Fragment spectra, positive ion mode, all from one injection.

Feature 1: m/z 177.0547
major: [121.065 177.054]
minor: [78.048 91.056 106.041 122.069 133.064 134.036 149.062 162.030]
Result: [M+H]+, C10H8O3, COc1ccc2ccc(=O)oc2c1, herniarin [level 2] A positional isomer or stereoisomer could give the same spectrum. Class: Phenylpropanoids and polyketides / Coumarins and derivatives. It comes off at 268 s.
Peaks: m/z 121.065 C8H9O+ (loss of C2O2) | m/z 134.036 C8H6O2+• | m/z 177.054 C10H9O3+ (precursor)

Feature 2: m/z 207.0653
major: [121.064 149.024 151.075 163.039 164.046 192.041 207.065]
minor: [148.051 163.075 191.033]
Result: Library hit: Citropten; C11H10O4; [M+H]+; COc1cc(OC)c2ccc(=O)oc2c1. Stereochemistry is not determined. (Phenylpropanoids and polyketides / Coumarins and derivatives). It comes off at 305 s.
Peaks: m/z 121.064 C8H9O+ (loss of C3H2O3) | m/z 149.024 C8H5O3+ (loss of C3H6O) | m/z 151.075 C9H11O2+ (loss of C2O2) | m/z 163.039 C9H7O3+ (loss of C2H4O) | m/z 163.075 C10H11O2+ (loss of CO2) | m/z 164.046 C9H8O3+• | m/z 191.033 C10H7O4+ (loss of CH4) | m/z 192.041 C10H8O4+• | m/z 207.065 C11H11O4+ (precursor)

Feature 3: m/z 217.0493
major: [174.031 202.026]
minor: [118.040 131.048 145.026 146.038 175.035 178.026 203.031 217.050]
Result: Bergapten, C12H8O4, [M+H]+, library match (level 2). SMILES c12cc3oc(=O)ccc3c(OC)c1cco2 Could also be methoxsalen (COc1c2occc2cc2ccc(=O)oc12). Compound class: Phenylpropanoids and polyketides / Coumarins and derivatives. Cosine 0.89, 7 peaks. It comes off at 311 s.
Peaks: m/z 174.031 C10H6O3+• | m/z 202.026 C11H6O4+• | m/z 217.050 C12H9O4+ (precursor)

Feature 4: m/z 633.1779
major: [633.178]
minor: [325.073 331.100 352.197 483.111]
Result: [M+Na]+ of C28H34O15: Hesperidin, COc1ccc(C2CC(=O)c3c(O)cc(OC4OC(COC5OC(C)C(O)C(O)C5O)C(O)C(O)C4O)cc3O2)cc1O, or an isomer much like it. Likely class: Flavonoids. Estimated probability 0.92. It comes off at 244 s.
Peaks: m/z 331.100 C12H20NaO9+ | m/z 483.111 C19H24NaO13+ (loss of C9H10O2) | m/z 633.178 C28H34NaO15+ (precursor)
Ranked candidates for C28H34O15 [M+Na]+: Hesperidin, COc1ccc(C2CC(=O)c3c(O)cc(OC4OC(COC5OC(C)C(O)C(O)C5O)C(O)C(O)C4O)cc3O2)cc1O: 0.32 | COc1ccc(C2CC(=O)c3c(O)cc(O)cc3O2)cc1OC1OC(COC2OC(C)C(O)C(O)C2O)C(O)C(O)C1O: 0.10 | COc1ccc(C2CC(=O)c3cc(OC4OC(COC5OC(C)C(O)C(O)C5O)C(O)C(O)C4O)cc(O)c3O2)cc1O: 0.09 | Clematin, COc1cc(C2CC(=O)c3c(O)cc(OC4OC(COC5OC(C)C(O)C(O)C5O)C(O)C(O)C4O)cc3O2)ccc1O: 0.07 | Neohesperidin, COc1ccc(C2CC(=O)c3c(O)cc(OC4OC(CO)C(O)C(O)C4OC4OC(C)C(O)C(O)C4O)cc3O2)cc1O: 0.06 | other: 0.36

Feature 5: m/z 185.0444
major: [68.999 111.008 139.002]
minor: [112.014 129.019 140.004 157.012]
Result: The ion is C8H9O5+. Estimated probability 1.00. It comes off at 53 s.
Peaks: m/z 111.008 C5H3O3+ (loss of C3H6O2)

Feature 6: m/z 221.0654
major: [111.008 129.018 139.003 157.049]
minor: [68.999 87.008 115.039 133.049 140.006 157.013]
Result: Likely formula C8H12O7 ([M+H]+, ion C8H13O7+). Likely class: Carboxylic acids and derivatives. Estimated probability 1.00. It comes off at 52 s.
Peaks: m/z 87.008 C3H3O3+ (loss of C5H10O4) | m/z 111.008 C5H3O3+ (loss of C3H10O4) | m/z 115.039 C5H7O3+ (loss of C3H6O4) | m/z 129.018 C5H5O4+ (loss of C3H8O3) | m/z 133.049 C5H9O4+ (loss of C3H4O3) | m/z 157.013 C6H5O5+ (loss of C2H8O2) | m/z 157.049 C7H9O4+ (loss of CH2O2 + H2O)
Ranked candidates for C8H12O7 [M+H]+: 2-(2-ethoxy-2-oxoethyl)-2-hydroxybutanedioic acid, CCOC(=O)CC(O)(CC(=O)O)C(=O)O: 0.40 | Citronensauredimethylester, COC(=O)CC(O)(CC(=O)OC)C(=O)O: 0.04 | 3-ethoxycarbonyl-3-hydroxypentanedioic acid, CCOC(=O)C(O)(CC(=O)O)CC(=O)O: 0.03 | other: 0.53

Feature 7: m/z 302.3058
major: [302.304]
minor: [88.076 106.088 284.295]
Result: The ion is C18H40NO2+. Estimated probability 1.00. It comes off at 386 s.
Peaks: m/z 284.295 C18H38NO+ (loss of H2O) | m/z 302.304 C18H40NO2+ (precursor)

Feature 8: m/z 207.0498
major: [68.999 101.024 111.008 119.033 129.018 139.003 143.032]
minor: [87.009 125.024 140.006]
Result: Likely formula C7H10O7 ([M+H]+, ion C7H11O7+). Likely class: Carboxylic acids and derivatives. Estimated probability 1.00. It comes off at 29 s.
Peaks: m/z 87.009 C3H3O3+ (loss of C4H8O4) | m/z 101.024 C4H5O3+ (loss of C3H6O4) | m/z 111.008 C5H3O3+ (loss of C2H8O4) | m/z 119.033 C4H7O4+ (loss of C3H4O3) | m/z 125.024 C6H5O3+ (loss of CH6O4) | m/z 129.018 C5H5O4+ (loss of C2H6O3)
Ranked candidates for C7H10O7 [M+H]+: 2-hydroxy-2-(2-methoxy-2-oxoethyl)butanedioic acid, COC(=O)CC(O)(CC(=O)O)C(=O)O: 0.37 | 3-Hydroxy-3-(methoxycarbonyl)pentanedioic acid, COC(=O)C(O)(CC(=O)O)CC(=O)O: 0.06 | other: 0.57

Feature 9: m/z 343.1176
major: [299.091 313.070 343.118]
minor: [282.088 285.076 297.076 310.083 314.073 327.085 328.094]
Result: Level 2: Scutellarein tetramethyl ether | C19H18O6 | [M+H]+ | COc1ccc(-c2cc(=O)c3c(OC)c(OC)c(OC)cc3o2)cc1 Isomers are not excluded. Belongs to Phenylpropanoids and polyketides > Flavonoids. It comes off at 347 s.
Peaks: m/z 285.076 C16H13O5+ (loss of C3H6O) | m/z 297.076 C17H13O5+ (loss of C2H6O) | m/z 299.091 C17H15O5+ (loss of C2H4O) | m/z 310.083 C18H14O5+• | m/z 313.070 C17H13O6+ (loss of C2H6) | m/z 327.085 C18H15O6+ (loss of CH4) | m/z 328.094 C18H16O6+• | m/z 343.118 C19H19O6+ (precursor)

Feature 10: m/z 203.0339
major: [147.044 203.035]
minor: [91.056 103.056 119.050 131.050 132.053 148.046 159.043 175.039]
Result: The ion is C11H7O4+. Likely class: Coumarins and derivatives. Estimated probability 1.00. It comes off at 480 s.
Peaks: m/z 119.050 C8H7O+ (loss of C3O3) | m/z 131.050 C9H7O+ (loss of C2O3) | m/z 147.044 C9H7O2+ (loss of C2O2) | m/z 175.039 C10H7O3+ (loss of CO) | m/z 203.035 C11H7O4+ (precursor)

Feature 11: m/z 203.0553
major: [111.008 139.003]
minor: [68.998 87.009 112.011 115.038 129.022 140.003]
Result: Likely formula C8H10O6 ([M+H]+, ion C8H11O6+). Likely class: Carboxylic acids and derivatives. Estimated probability 0.90. It comes off at 53 s.
Peaks: m/z 111.008 C5H3O3+ (loss of C3H8O3)
Ranked candidates for C8H10O6 [M+H]+: Ethyl aconitate, CCOC(=O)C=C(CC(=O)O)C(=O)O: 0.30 | 3-ethoxycarbonylpent-2-enedioic acid, CCOC(=O)C(=CC(=O)O)CC(=O)O: 0.22 | 2-(3-ethoxy-3-oxopropylidene)propanedioic acid, CCOC(=O)CC=C(C(=O)O)C(=O)O: 0.05 | other: 0.43

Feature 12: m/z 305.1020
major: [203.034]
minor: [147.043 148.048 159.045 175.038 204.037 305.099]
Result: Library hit: Oxypeucedanin; C16H16O6; [M+H]+; c1c2occc2c(OCC(O)C(C)(C)O)c2ccc(=O)oc12. No standard was run, so an isomer is possible. Belongs to Phenylpropanoids and polyketides / Coumarins and derivatives. It comes off at 272 s.
Peaks: m/z 159.045 C10H7O2+ (loss of C6H10O4) | m/z 175.038 C10H7O3+ (loss of C6H10O3) | m/z 203.034 C11H7O4+ (loss of C5H10O2) | m/z 305.099 C16H17O6+ (precursor)

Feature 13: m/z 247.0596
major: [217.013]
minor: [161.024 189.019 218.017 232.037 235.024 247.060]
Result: C13H10O5, seen as [M+H]+. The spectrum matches Isopimpinellin, COc1c2ccoc2c(OC)c2oc(=O)ccc12 (MSI level 2). Class: Coumarins and derivatives. It comes off at 313 s.
Peaks: m/z 161.024 C9H5O3+ (loss of C4H6O2) | m/z 232.037 C12H8O5+• | m/z 247.060 C13H11O5+ (precursor)

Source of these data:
Source given for the study: food metagenome
MS platform: maXis
Preparation in this study: Standard global foodomics ethanol extraction; C18 reversed-phase UHPLC; Bruker maXis Impact QTOF, positive polarity LC-MS/MS.
This injection: material: margarita mix with tequila (12% alc/vol); beverage category: plant; method: C18 RP-UHPLC, positive mode, Bruker maXis Impact; extract: ethanol extraction
Dataset: GFOP beverage
Accession: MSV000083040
